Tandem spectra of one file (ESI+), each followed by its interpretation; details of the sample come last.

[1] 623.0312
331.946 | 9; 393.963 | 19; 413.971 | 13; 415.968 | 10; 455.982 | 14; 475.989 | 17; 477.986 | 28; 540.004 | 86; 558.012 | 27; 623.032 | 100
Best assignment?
Not annotated. tR 6.6 min.

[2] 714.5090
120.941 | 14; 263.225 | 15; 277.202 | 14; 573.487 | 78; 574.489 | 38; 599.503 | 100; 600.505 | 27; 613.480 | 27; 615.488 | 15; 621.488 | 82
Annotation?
Lipid: PE 34:3 (C39H72NO8P, [M+H]+). tR 6.6 min.
Peak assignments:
263.225 C17H29NO+•
277.202 C14H29O5+
573.487 C37H65O4+ loss of C2H8NO4P
615.488 C38H65NO5+•

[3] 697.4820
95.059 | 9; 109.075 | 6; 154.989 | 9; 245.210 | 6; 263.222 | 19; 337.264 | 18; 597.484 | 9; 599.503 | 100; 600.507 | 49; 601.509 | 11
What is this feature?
C39H70O8P+; most likely C39H69O8P as [M+H]+. No structure assigned. Class: Glycerophospholipids. Confidence 0.93. tR 6.4 min.
Peak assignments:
154.989 C6H4O3P+
245.210 C14H29O3+
263.222 C14H31O4+
599.503 C39H67O4+ loss of H3PO4

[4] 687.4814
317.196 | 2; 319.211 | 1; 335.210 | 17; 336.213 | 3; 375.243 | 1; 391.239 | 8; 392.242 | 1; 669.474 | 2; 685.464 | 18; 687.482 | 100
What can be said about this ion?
Formula only (level 4): C35H59FN10O3, [M+H]+. tR 6.2 min.
Peak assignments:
669.474 C35H58FN10O2+ loss of H2O
687.482 C35H60FN10O3+ precursor

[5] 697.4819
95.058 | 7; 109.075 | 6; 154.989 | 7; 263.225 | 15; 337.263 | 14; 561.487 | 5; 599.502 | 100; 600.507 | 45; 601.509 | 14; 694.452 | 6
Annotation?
C39H70O8P+; most likely C39H69O8P as [M+H]+. No structure assigned. Class: Glycerophospholipids. Confidence 0.93. tR 6.4 min.
Peak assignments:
154.989 C6H4O3P+
561.487 C36H65O4+ loss of C3H5O4P
599.502 C39H67O4+ loss of H3PO4

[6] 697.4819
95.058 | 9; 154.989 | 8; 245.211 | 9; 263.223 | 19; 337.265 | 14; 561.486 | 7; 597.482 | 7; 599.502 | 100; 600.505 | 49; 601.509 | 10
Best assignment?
C39H70O8P+; most likely C39H69O8P as [M+H]+. No structure assigned. Class: Glycerophospholipids. Confidence 0.93. tR 6.3 min.
Peak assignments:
154.989 C6H4O3P+
245.211 C14H29O3+
561.486 C36H65O4+ loss of C3H5O4P
599.502 C39H67O4+ loss of H3PO4

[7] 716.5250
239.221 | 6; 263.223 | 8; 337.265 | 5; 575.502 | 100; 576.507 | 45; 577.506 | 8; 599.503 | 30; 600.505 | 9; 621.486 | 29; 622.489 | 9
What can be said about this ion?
PE 34:2, C39H74NO8P, [M+H]+; phosphatidylethanolamine by its class-specific fragments. Sum composition; the individual chains are not resolved. tR 6.8 min.
Peak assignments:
575.502 C37H67O4+ loss of C2H8NO4P
621.486 C34H70O7P+ loss of C5H5NO

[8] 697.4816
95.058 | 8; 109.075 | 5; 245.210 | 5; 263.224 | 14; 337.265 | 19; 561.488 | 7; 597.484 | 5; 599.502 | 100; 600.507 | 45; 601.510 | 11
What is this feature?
C39H70O8P+; most likely C39H69O8P as [M+H]+. No structure assigned. Class: Glycerophospholipids. Confidence 0.93. tR 6.4 min.
Peak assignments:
245.210 C14H29O3+
561.488 C36H65O4+ loss of C3H5O4P
599.502 C39H67O4+ loss of H3PO4

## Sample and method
Species: Ramaria formosa
Instrument: impact HD
Study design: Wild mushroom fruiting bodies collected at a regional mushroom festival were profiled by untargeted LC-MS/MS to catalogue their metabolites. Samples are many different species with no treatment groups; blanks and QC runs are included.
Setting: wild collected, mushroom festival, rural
Material: mushroom fruiting body tissue
Extract: methanol
Dataset: Mount Pisgah Mushrooms 2019 Samples
Accession: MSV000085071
